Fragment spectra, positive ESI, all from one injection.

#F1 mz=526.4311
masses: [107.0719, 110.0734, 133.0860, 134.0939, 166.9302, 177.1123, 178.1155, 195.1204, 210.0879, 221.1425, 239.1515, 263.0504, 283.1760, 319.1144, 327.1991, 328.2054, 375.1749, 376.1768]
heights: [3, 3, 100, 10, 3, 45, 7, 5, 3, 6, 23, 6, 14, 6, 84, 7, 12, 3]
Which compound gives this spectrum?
The ion is C27H60NO8+. RT 407 s.
Peak assignments: m/z 283.1760 C12H27O7+; m/z 239.1515 C13H21NO3+•

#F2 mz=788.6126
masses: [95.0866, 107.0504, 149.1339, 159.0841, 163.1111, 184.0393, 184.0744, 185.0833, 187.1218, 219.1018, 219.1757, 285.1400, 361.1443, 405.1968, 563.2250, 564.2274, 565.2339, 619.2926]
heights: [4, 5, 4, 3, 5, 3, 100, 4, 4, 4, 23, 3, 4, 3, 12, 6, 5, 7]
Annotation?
Lipid: PC 36:1 (C44H86NO8P, [M+H]+). Only the total of carbons and double bonds is known. RT 565 s.
Peak assignments: m/z 184.0744 C5H15NO4P+; m/z 163.1111 C11H15O+

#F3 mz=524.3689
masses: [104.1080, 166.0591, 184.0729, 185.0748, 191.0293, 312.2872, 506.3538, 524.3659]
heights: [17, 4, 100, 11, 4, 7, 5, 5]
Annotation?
Level 3: LPC 18:0 | C26H54NO7P | [M+H]+. Branching and the place of the chain on the backbone are not determined. RT 382 s.
Peak assignments: m/z 524.3659 C26H55NO7P+ (precursor); m/z 184.0729 C5H15NO4P+; m/z 104.1080 C5H14NO+

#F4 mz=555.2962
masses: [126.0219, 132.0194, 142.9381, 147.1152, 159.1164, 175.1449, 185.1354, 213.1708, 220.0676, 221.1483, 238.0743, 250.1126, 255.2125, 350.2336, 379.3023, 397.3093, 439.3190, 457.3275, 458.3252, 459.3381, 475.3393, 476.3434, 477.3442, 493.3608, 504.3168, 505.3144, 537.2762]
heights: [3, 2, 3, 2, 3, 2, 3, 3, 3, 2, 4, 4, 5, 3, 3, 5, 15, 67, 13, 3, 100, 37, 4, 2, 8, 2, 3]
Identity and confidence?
Likely formula C27H48O8S ([M+Na]+, ion C27H48NaO8S+). RT 283 s.
Peak assignments: m/z 475.3393 C27H48NaO5+ (loss of SO3); m/z 457.3275 C27H46NaO4+ (loss of H2O4S)

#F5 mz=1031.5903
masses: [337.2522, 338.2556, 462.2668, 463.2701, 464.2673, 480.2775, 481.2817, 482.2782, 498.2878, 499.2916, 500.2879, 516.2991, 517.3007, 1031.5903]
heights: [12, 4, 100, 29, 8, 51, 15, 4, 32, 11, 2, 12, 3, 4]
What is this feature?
The ion is C52H91N2O14S2+. RT 251 s.
Peak assignments: m/z 1031.5903 C52H91N2O14S2+ (precursor); m/z 516.2991 C26H46NO7S+; m/z 480.2775 C26H42NO5S+; m/z 464.2673 C22H42NO7S+; m/z 462.2668 C26H40NO4S+

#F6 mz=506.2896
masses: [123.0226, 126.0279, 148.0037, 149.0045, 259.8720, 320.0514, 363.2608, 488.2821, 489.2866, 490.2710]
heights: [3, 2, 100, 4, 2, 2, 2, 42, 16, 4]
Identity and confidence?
[M+Na]+, C26H45NO5S, CC(CCC(=O)NCCS(=O)(=O)O)C1CCC2C3CCC4CC(O)CCC4(C)C3CCC12C, Taurolithocholic acid [level 2] Ambiguous: CC(CCC(=O)NCCS(=O)(=O)O)C1CCC2C3CCC4CCCCC4(C)C3CC(O)C12C fits too. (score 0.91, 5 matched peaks). RT 309 s.
Peak assignments: m/z 488.2821 C26H43NNaO4S+ (loss of H2O)

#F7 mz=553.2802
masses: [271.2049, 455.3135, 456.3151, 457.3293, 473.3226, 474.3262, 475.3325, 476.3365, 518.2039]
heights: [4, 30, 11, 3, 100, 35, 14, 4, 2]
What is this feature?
Likely formula C27H46O8S ([M+Na]+, ion C27H46NaO8S+). RT 280 s.
Peak assignments: m/z 473.3226 C27H46NaO5+ (loss of SO3); m/z 455.3135 C27H44NaO4+ (loss of H2O4S)

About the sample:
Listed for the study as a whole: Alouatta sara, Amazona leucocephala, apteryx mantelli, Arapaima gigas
MS platform: maXis
This injection: method: positive ESI, C18, maXis qTOF; extract: methanol (100%); order: gymnophiona; material: gall bladder
Dataset: BileAcid - AnimalExtracts 88 positive
Accession: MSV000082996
